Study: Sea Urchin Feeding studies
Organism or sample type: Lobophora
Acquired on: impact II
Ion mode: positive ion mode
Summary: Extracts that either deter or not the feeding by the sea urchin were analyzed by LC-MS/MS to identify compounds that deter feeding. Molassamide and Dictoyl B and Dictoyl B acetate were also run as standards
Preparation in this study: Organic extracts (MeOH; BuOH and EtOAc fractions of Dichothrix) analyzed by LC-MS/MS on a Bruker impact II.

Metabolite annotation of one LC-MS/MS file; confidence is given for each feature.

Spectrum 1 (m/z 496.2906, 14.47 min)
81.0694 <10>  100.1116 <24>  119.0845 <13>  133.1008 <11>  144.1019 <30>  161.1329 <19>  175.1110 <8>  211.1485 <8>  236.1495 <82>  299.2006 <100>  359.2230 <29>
The ion is C26H42NO8+.
Assigned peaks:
- m/z 81.0694 C6H9+
- m/z 119.0845 C9H11+
- m/z 133.1008 C10H13+
- m/z 161.1329 C12H17+
- m/z 175.1110 C12H15O+
- m/z 211.1485 C16H19+
- m/z 236.1495 C10H22NO5+
- m/z 299.2006 C20H27O2+
- m/z 359.2230 C25H29NO+•

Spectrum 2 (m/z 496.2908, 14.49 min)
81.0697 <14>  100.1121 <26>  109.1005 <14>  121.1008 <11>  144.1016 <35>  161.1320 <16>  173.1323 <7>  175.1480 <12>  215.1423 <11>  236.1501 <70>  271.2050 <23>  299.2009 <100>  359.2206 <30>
The ion is C26H42NO8+.
Assigned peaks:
- m/z 81.0697 C6H9+
- m/z 109.1005 C8H13+
- m/z 121.1008 C9H13+
- m/z 161.1320 C12H17+
- m/z 173.1323 C13H17+
- m/z 175.1480 C13H19+
- m/z 215.1423 C15H19O+
- m/z 271.2050 C19H27O+
- m/z 299.2009 C20H27O2+
- m/z 359.2206 C22H31O4+

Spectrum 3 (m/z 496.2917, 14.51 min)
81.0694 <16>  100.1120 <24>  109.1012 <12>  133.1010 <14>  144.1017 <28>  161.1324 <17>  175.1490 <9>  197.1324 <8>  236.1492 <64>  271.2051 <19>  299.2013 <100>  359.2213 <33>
The ion is C26H42NO8+.
Assigned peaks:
- m/z 81.0694 C6H9+
- m/z 109.1012 C8H13+
- m/z 133.1010 C10H13+
- m/z 161.1324 C12H17+
- m/z 197.1324 C15H17+
- m/z 236.1492 C10H22NO5+
- m/z 271.2051 C19H27O+
- m/z 299.2013 C20H27O2+
- m/z 359.2213 C22H31O4+

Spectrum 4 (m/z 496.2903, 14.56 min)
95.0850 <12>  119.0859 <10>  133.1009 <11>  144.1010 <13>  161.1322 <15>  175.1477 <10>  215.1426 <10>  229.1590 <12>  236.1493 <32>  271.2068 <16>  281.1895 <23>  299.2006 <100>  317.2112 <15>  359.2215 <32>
The ion is C26H42NO8+.
Assigned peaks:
- m/z 95.0850 C7H11+
- m/z 119.0859 C9H11+
- m/z 133.1009 C10H13+
- m/z 161.1322 C12H17+
- m/z 175.1477 C13H19+
- m/z 215.1426 C15H19O+
- m/z 229.1590 C16H21O+
- m/z 236.1493 C10H22NO5+
- m/z 299.2006 C20H27O2+
- m/z 317.2112 C20H29O3+
- m/z 359.2215 C22H31O4+

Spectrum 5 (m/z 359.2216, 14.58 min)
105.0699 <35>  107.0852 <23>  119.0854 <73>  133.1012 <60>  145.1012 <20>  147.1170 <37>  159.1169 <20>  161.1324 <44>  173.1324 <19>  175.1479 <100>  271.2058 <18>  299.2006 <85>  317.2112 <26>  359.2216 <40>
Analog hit: 5-(4-acetyloxy-3-hydroxy-2,5,5,8a-tetramethyl-3,4,4a,6,7,8-hexahydronaphthalen-1-yl)-3-methylpentanoic acid | CC(=O)OC1C(O)C(C)=C(CCC(C)CC(=O)O)C2(C)CCCC(C)(C)C12 | [M+H-H2O]+ | delta -4.0313 | -H4. Ion formula C22H31O4+. The link is tentative. May be an in-source fragment of 4.
Assigned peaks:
- m/z 105.0699 C8H9+
- m/z 107.0852 C8H11+
- m/z 119.0854 C9H11+
- m/z 133.1012 C10H13+
- m/z 145.1012 C11H13+
- m/z 147.1170 C11H15+
- m/z 159.1169 C12H15+
- m/z 161.1324 C12H17+
- m/z 173.1324 C13H17+
- m/z 175.1479 C13H19+
- m/z 299.2006 C20H27O2+
- m/z 317.2112 C20H29O3+
- m/z 359.2216 C22H31O4+ (precursor)

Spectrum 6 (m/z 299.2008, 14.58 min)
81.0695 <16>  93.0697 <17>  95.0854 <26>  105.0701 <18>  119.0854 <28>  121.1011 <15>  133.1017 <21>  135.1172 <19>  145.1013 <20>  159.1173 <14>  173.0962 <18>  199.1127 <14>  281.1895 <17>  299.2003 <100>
The ion is C20H27O2+. Co-elutes with 4, which gives this ion as a fragment: possibly formed in the source.
Assigned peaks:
- m/z 81.0695 C6H9+
- m/z 93.0697 C7H9+
- m/z 95.0854 C7H11+
- m/z 105.0701 C8H9+
- m/z 119.0854 C9H11+
- m/z 121.1011 C9H13+
- m/z 133.1017 C10H13+
- m/z 135.1172 C10H15+
- m/z 145.1013 C11H13+
- m/z 159.1173 C12H15+
- m/z 173.0962 C12H13O+
- m/z 281.1895 C20H25O+
- m/z 299.2003 C20H27O2+ (precursor)

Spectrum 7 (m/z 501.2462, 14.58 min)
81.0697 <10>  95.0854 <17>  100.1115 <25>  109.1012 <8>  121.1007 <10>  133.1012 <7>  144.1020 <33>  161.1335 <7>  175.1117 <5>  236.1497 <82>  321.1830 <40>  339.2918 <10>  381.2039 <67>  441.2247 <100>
Ion C26H38NaO8+, likely [M+Na]+ of C26H38O8; structure open. Likely class: Prenol lipids.
Assigned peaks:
- m/z 81.0697 C6H9+
- m/z 95.0854 C7H11+
- m/z 109.1012 C8H13+
- m/z 121.1007 C9H13+
- m/z 133.1012 C10H13+
- m/z 175.1117 C12H15O+
- m/z 321.1830 C20H26NaO2+
- m/z 441.2247 C24H34NaO6+

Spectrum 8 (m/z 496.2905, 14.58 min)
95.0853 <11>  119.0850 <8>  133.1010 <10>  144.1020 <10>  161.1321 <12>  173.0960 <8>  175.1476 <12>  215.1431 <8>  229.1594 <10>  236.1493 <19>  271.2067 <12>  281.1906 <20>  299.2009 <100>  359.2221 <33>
Ion C26H42NO8+, likely [M+NH4]+ of C26H38O8; structure open.
Assigned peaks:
- m/z 95.0853 C7H11+
- m/z 119.0850 C9H11+
- m/z 133.1010 C10H13+
- m/z 161.1321 C12H17+
- m/z 173.0960 C12H13O+
- m/z 175.1476 C13H19+
- m/z 215.1431 C15H19O+
- m/z 229.1594 C16H21O+
- m/z 236.1493 C10H22NO5+
- m/z 299.2009 C20H27O2+
- m/z 359.2221 C22H31O4+

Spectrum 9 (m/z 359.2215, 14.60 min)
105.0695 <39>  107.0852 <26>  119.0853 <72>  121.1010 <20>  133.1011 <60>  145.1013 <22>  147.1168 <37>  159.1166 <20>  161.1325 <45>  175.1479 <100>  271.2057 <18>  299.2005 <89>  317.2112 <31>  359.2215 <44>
Level 3: related to the [M+H-H2O]+ ion of 5-(4-acetyloxy-3-hydroxy-2,5,5,8a-tetramethyl-3,4,4a,6,7,8-hexahydronaphthalen-1-yl)-3-methylpentanoic acid, CC(=O)OC1C(O)C(C)=C(CCC(C)CC(=O)O)C2(C)CCCC(C)(C)C12, with -H4 (-4.0313 Da). That gives C22H31O4+. The link is tentative. May be an in-source fragment of 4.
Assigned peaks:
- m/z 105.0695 C8H9+
- m/z 107.0852 C8H11+
- m/z 119.0853 C9H11+
- m/z 121.1010 C9H13+
- m/z 133.1011 C10H13+
- m/z 145.1013 C11H13+
- m/z 147.1168 C11H15+
- m/z 159.1166 C12H15+
- m/z 161.1325 C12H17+
- m/z 175.1479 C13H19+
- m/z 299.2005 C20H27O2+
- m/z 317.2112 C20H29O3+
- m/z 359.2215 C22H31O4+ (precursor)

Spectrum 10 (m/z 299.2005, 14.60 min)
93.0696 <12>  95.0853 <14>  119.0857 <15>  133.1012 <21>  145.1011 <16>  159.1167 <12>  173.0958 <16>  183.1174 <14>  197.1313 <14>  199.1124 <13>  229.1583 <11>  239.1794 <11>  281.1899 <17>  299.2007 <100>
The ion is C20H27O2+. Co-elutes with 4, which gives this ion as a fragment: possibly formed in the source.
Assigned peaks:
- m/z 93.0696 C7H9+
- m/z 95.0853 C7H11+
- m/z 119.0857 C9H11+
- m/z 133.1012 C10H13+
- m/z 145.1011 C11H13+
- m/z 159.1167 C12H15+
- m/z 173.0958 C12H13O+
- m/z 183.1174 C14H15+
- m/z 197.1313 C15H17+
- m/z 199.1124 C14H15O+
- m/z 229.1583 C16H21O+
- m/z 239.1794 C18H23+
- m/z 281.1899 C20H25O+
- m/z 299.2007 C20H27O2+ (precursor)

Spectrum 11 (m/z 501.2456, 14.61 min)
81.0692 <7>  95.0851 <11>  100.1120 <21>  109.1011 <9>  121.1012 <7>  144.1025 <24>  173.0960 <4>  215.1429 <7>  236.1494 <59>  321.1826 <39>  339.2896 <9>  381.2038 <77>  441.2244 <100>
Ion C26H38NaO8+, likely [M+Na]+ of C26H38O8; structure open. Likely class: Prenol lipids.
Assigned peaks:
- m/z 81.0692 C6H9+
- m/z 95.0851 C7H11+
- m/z 109.1011 C8H13+
- m/z 121.1012 C9H13+
- m/z 173.0960 C12H13O+
- m/z 215.1429 C15H19O+
- m/z 321.1826 C20H26NaO2+
- m/z 381.2038 C22H30NaO4+
- m/z 441.2244 C24H34NaO6+

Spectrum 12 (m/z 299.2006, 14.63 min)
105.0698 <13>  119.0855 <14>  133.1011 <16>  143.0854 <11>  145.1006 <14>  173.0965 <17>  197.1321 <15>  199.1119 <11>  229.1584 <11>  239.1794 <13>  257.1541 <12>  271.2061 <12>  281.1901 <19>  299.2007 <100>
The ion is C20H27O2+.
Assigned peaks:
- m/z 105.0698 C8H9+
- m/z 119.0855 C9H11+
- m/z 133.1011 C10H13+
- m/z 143.0854 C11H11+
- m/z 145.1006 C11H13+
- m/z 173.0965 C12H13O+
- m/z 197.1321 C15H17+
- m/z 199.1119 C14H15O+
- m/z 229.1584 C16H21O+
- m/z 239.1794 C18H23+
- m/z 257.1541 C17H21O2+
- m/z 271.2061 C19H27O+
- m/z 281.1901 C20H25O+
- m/z 299.2007 C20H27O2+ (precursor)

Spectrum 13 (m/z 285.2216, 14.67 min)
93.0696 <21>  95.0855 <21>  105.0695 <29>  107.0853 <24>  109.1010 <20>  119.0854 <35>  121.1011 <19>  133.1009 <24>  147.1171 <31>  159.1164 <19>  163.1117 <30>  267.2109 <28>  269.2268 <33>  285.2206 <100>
The ion is C20H29O+.
Assigned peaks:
- m/z 93.0696 C7H9+
- m/z 95.0855 C7H11+
- m/z 105.0695 C8H9+
- m/z 107.0853 C8H11+
- m/z 109.1010 C8H13+
- m/z 119.0854 C9H11+
- m/z 121.1011 C9H13+
- m/z 133.1009 C10H13+
- m/z 147.1171 C11H15+
- m/z 159.1164 C12H15+
- m/z 163.1117 C11H15O+
- m/z 267.2109 C20H27+
- m/z 285.2206 C20H29O+ (precursor)

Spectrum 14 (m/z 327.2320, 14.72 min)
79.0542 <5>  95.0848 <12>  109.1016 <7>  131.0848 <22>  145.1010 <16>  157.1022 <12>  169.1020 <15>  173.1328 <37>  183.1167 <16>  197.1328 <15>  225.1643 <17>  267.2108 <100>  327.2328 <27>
The ion is C22H31O2+.
Assigned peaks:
- m/z 79.0542 C6H7+
- m/z 95.0848 C7H11+
- m/z 109.1016 C8H13+
- m/z 131.0848 C10H11+
- m/z 145.1010 C11H13+
- m/z 173.1328 C13H17+
- m/z 183.1167 C14H15+
- m/z 197.1328 C15H17+
- m/z 225.1643 C17H21+
- m/z 267.2108 C20H27+
- m/z 327.2328 C22H31O2+ (precursor)

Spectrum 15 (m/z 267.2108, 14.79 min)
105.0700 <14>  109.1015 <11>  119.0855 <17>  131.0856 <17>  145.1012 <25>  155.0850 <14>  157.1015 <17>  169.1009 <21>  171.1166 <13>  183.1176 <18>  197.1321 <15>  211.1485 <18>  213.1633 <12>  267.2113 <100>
The ion is C20H27+.
Assigned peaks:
- m/z 105.0700 C8H9+
- m/z 109.1015 C8H13+
- m/z 119.0855 C9H11+
- m/z 131.0856 C10H11+
- m/z 145.1012 C11H13+
- m/z 155.0850 C12H11+
- m/z 157.1015 C12H13+
- m/z 169.1009 C13H13+
- m/z 171.1166 C13H15+
- m/z 183.1176 C14H15+
- m/z 197.1321 C15H17+
- m/z 211.1485 C16H19+
- m/z 213.1633 C16H21+
- m/z 267.2113 C20H27+ (precursor)

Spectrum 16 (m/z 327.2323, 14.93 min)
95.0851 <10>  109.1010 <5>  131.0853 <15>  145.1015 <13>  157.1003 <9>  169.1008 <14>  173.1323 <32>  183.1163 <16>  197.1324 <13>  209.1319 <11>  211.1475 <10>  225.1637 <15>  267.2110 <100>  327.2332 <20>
The ion is C22H31O2+.
Assigned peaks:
- m/z 95.0851 C7H11+
- m/z 109.1010 C8H13+
- m/z 131.0853 C10H11+
- m/z 145.1015 C11H13+
- m/z 157.1003 C12H13+
- m/z 169.1008 C13H13+
- m/z 173.1323 C13H17+
- m/z 183.1163 C14H15+
- m/z 197.1324 C15H17+
- m/z 209.1319 C16H17+
- m/z 211.1475 C16H19+
- m/z 225.1637 C17H21+
- m/z 267.2110 C20H27+
- m/z 327.2332 C22H31O2+ (precursor)

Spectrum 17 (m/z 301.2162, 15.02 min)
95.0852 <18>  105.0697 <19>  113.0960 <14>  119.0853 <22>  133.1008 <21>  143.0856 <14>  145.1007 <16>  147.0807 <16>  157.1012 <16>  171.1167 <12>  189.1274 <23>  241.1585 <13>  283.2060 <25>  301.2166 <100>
The ion is C20H29O2+.
Assigned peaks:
- m/z 95.0852 C7H11+
- m/z 105.0697 C8H9+
- m/z 113.0960 C7H13O+
- m/z 119.0853 C9H11+
- m/z 133.1008 C10H13+
- m/z 143.0856 C11H11+
- m/z 145.1007 C11H13+
- m/z 147.0807 C10H11O+
- m/z 157.1012 C12H13+
- m/z 171.1167 C13H15+
- m/z 189.1274 C13H17O+
- m/z 241.1585 C17H21O+
- m/z 283.2060 C20H27O+
- m/z 301.2166 C20H29O2+ (precursor)

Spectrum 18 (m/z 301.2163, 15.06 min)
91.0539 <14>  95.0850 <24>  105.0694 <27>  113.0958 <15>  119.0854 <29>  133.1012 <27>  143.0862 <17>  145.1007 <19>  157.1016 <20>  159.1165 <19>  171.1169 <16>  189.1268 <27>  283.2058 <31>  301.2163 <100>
The ion is C20H29O2+.
Assigned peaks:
- m/z 91.0539 C7H7+
- m/z 95.0850 C7H11+
- m/z 105.0694 C8H9+
- m/z 113.0958 C7H13O+
- m/z 119.0854 C9H11+
- m/z 133.1012 C10H13+
- m/z 143.0862 C11H11+
- m/z 145.1007 C11H13+
- m/z 157.1016 C12H13+
- m/z 159.1165 C12H15+
- m/z 171.1169 C13H15+
- m/z 189.1268 C13H17O+
- m/z 283.2058 C20H27O+
- m/z 301.2163 C20H29O2+ (precursor)

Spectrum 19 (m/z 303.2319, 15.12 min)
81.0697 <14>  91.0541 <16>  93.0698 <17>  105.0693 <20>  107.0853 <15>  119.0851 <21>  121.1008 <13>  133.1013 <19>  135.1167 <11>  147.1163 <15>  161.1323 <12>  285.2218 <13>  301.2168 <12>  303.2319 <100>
The ion is C20H31O2+.
Assigned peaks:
- m/z 81.0697 C6H9+
- m/z 91.0541 C7H7+
- m/z 93.0698 C7H9+
- m/z 105.0693 C8H9+
- m/z 107.0853 C8H11+
- m/z 119.0851 C9H11+
- m/z 121.1008 C9H13+
- m/z 133.1013 C10H13+
- m/z 135.1167 C10H15+
- m/z 147.1163 C11H15+
- m/z 161.1323 C12H17+
- m/z 285.2218 C20H29O+
- m/z 303.2319 C20H31O2+ (precursor)

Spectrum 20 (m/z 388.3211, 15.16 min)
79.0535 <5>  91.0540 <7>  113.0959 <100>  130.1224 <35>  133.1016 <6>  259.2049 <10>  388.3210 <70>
The ion is C25H42NO2+.
Assigned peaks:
- m/z 79.0535 C6H7+
- m/z 91.0540 C7H7+
- m/z 113.0959 C7H13O+
- m/z 130.1224 C7H16NO+
- m/z 133.1016 C10H13+
- m/z 259.2049 C18H27O+
- m/z 388.3210 C25H42NO2+ (precursor)

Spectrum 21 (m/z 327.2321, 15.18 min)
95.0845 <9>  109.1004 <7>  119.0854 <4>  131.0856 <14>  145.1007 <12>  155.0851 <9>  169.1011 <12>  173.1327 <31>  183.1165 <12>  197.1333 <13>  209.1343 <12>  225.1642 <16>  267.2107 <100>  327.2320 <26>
The ion is C22H31O2+.
Assigned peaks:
- m/z 95.0845 C7H11+
- m/z 109.1004 C8H13+
- m/z 119.0854 C9H11+
- m/z 131.0856 C10H11+
- m/z 145.1007 C11H13+
- m/z 155.0851 C12H11+
- m/z 169.1011 C13H13+
- m/z 173.1327 C13H17+
- m/z 183.1165 C14H15+
- m/z 225.1642 C17H21+
- m/z 267.2107 C20H27+
- m/z 327.2320 C22H31O2+ (precursor)

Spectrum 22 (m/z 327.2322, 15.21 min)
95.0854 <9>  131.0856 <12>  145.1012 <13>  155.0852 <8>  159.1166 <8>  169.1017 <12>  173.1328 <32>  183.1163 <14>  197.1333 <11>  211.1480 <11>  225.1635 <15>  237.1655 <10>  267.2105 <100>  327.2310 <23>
The ion is C22H31O2+.
Assigned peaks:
- m/z 95.0854 C7H11+
- m/z 131.0856 C10H11+
- m/z 145.1012 C11H13+
- m/z 155.0852 C12H11+
- m/z 159.1166 C12H15+
- m/z 169.1017 C13H13+
- m/z 173.1328 C13H17+
- m/z 183.1163 C14H15+
- m/z 211.1480 C16H19+
- m/z 225.1635 C17H21+
- m/z 267.2105 C20H27+
- m/z 327.2310 C22H31O2+ (precursor)

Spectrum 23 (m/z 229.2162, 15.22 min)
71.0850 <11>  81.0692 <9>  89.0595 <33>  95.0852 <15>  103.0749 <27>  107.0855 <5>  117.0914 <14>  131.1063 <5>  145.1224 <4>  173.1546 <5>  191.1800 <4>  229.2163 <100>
Ion C14H29O2+, likely [M+H]+ of C14H28O2; structure open. Likely class: Fatty Acyls.
Assigned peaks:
- m/z 71.0850 C5H11+
- m/z 81.0692 C6H9+
- m/z 95.0852 C7H11+
- m/z 103.0749 C5H11O2+
- m/z 107.0855 C8H11+
- m/z 117.0914 C6H13O2+
- m/z 131.1063 C7H15O2+
- m/z 145.1224 C8H17O2+
- m/z 229.2163 C14H29O2+ (precursor)
Chance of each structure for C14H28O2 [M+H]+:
- 8% Ethyl dodecanoate, CCCCCCCCCCCC(=O)OCC
- 7% Myristic acid, CCCCCCCCCCCCCC(=O)O
- 85% something else

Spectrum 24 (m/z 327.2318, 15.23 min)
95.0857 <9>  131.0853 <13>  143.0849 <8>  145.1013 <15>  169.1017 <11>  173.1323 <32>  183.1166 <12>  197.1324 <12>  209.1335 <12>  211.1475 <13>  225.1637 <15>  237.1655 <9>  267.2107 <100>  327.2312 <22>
The ion is C22H31O2+.
Assigned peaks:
- m/z 95.0857 C7H11+
- m/z 131.0853 C10H11+
- m/z 143.0849 C11H11+
- m/z 145.1013 C11H13+
- m/z 169.1017 C13H13+
- m/z 173.1323 C13H17+
- m/z 183.1166 C14H15+
- m/z 197.1324 C15H17+
- m/z 211.1475 C16H19+
- m/z 225.1637 C17H21+
- m/z 267.2107 C20H27+
- m/z 327.2312 C22H31O2+ (precursor)

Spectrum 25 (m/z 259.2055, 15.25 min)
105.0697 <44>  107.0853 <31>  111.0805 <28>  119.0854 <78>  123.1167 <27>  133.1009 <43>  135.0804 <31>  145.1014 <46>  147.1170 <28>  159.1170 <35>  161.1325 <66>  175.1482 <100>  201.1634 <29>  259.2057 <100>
The ion is C18H27O+.
Assigned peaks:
- m/z 105.0697 C8H9+
- m/z 107.0853 C8H11+
- m/z 111.0805 C7H11O+
- m/z 119.0854 C9H11+
- m/z 123.1167 C9H15+
- m/z 133.1009 C10H13+
- m/z 135.0804 C9H11O+
- m/z 145.1014 C11H13+
- m/z 147.1170 C11H15+
- m/z 159.1170 C12H15+
- m/z 161.1325 C12H17+
- m/z 175.1482 C13H19+
- m/z 201.1634 C15H21+
- m/z 259.2057 C18H27O+ (precursor)

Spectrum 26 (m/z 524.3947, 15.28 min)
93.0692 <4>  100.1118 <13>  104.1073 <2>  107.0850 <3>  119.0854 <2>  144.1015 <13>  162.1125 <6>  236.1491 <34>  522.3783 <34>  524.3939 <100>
Lipid: LDGTS 20:3 (C30H53NO6, [M+H]+).
Assigned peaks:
- m/z 93.0692 C7H9+
- m/z 100.1118 C6H14N+
- m/z 107.0850 C8H11+
- m/z 119.0854 C9H11+
- m/z 144.1015 C7H14NO2+
- m/z 162.1125 C7H16NO3+
- m/z 236.1491 C10H22NO5+
- m/z 524.3939 C30H54NO6+ (precursor)

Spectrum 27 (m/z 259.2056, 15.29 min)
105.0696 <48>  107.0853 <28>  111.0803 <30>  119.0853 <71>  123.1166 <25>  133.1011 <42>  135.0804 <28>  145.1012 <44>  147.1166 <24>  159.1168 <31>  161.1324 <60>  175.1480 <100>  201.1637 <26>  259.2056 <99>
The ion is C18H27O+. Likely class: Prenol lipids.
Assigned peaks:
- m/z 105.0696 C8H9+
- m/z 107.0853 C8H11+
- m/z 111.0803 C7H11O+
- m/z 119.0853 C9H11+
- m/z 123.1166 C9H15+
- m/z 133.1011 C10H13+
- m/z 135.0804 C9H11O+
- m/z 145.1012 C11H13+
- m/z 147.1166 C11H15+
- m/z 159.1168 C12H15+
- m/z 161.1324 C12H17+
- m/z 175.1480 C13H19+
- m/z 201.1637 C15H21+
- m/z 259.2056 C18H27O+ (precursor)

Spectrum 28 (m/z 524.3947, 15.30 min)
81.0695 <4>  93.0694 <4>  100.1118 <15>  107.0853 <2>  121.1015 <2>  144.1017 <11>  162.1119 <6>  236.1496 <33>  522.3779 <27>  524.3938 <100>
[M+H]+ of LDGTS 20:3, C30H53NO6 (rule-based lipid annotation).
Assigned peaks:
- m/z 81.0695 C6H9+
- m/z 93.0694 C7H9+
- m/z 100.1118 C6H14N+
- m/z 107.0853 C8H11+
- m/z 121.1015 C9H13+
- m/z 144.1017 C7H14NO2+
- m/z 162.1119 C7H16NO3+
- m/z 236.1496 C10H22NO5+
- m/z 524.3938 C30H54NO6+ (precursor)

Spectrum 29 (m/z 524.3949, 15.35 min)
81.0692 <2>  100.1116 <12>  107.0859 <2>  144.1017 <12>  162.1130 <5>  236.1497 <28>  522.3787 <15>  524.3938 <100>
lyso-DGTS or lyso-DGTA betaine lipid; LDGTS 20:3; C30H53NO6; [M+H]+.
Assigned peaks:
- m/z 81.0692 C6H9+
- m/z 100.1116 C6H14N+
- m/z 107.0859 C8H11+
- m/z 144.1017 C7H14NO2+
- m/z 162.1130 C7H16NO3+
- m/z 236.1497 C10H22NO5+
- m/z 524.3938 C30H54NO6+ (precursor)

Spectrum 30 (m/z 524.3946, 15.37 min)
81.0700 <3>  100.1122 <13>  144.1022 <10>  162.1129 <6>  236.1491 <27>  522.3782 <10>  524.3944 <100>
Lipid: LDGTS 20:3 (C30H53NO6, [M+H]+). Double-bond position and branching are not determined.
Assigned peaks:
- m/z 81.0700 C6H9+
- m/z 100.1122 C6H14N+
- m/z 144.1022 C7H14NO2+
- m/z 162.1129 C7H16NO3+
- m/z 236.1491 C10H22NO5+
- m/z 524.3944 C30H54NO6+ (precursor)
